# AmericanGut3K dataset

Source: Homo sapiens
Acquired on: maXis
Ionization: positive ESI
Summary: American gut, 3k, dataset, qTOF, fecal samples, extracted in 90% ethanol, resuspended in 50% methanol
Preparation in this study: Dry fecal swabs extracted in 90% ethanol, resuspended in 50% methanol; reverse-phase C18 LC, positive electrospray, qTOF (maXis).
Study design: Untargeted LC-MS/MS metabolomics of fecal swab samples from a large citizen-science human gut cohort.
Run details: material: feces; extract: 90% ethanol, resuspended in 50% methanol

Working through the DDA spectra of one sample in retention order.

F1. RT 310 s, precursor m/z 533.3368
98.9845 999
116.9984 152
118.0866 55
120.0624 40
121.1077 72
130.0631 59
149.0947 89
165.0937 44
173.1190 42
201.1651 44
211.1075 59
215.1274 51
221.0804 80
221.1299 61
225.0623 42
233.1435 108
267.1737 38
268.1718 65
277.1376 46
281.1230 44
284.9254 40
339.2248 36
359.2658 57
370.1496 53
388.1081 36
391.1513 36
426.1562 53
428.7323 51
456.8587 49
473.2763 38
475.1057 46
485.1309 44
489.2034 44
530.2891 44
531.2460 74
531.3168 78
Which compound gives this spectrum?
Fragment formulas: 221.1299 C10H22O3P+, 215.1274 C11H19O4+, 98.9845 H4O4P+. The ion is C24H55O8P2+. Confidence 0.92.

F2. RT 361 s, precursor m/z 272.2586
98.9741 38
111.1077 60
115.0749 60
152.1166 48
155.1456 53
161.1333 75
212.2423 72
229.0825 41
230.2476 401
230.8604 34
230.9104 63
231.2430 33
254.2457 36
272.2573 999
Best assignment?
Assigned ions: 254.2457 C16H32NO+, 230.2476 C14H32NO+, 115.0749 C6H11O2+. The ion is C16H34NO2+. Confidence 0.98.
Chance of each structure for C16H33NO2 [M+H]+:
- N-dodecyl-N-(2-hydroxyethyl)acetamide, CCCCCCCCCCCCN(CCO)C(C)=O: 0.09
- 12-(dimethylamino)dodecyl acetate, CC(=O)OCCCCCCCCCCCCN(C)C: 0.06
- other: 0.85

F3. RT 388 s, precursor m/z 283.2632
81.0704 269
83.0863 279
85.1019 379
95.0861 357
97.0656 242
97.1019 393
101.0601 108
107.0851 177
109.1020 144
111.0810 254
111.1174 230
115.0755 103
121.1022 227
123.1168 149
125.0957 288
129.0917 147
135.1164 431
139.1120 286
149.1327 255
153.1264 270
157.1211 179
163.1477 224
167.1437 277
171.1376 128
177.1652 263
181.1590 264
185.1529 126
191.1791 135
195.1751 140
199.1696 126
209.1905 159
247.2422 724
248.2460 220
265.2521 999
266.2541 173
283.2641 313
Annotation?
Assigned ions: 265.2521 C18H33O+, 247.2422 C18H31+. The ion is C18H35O2+. Confidence 1.00.
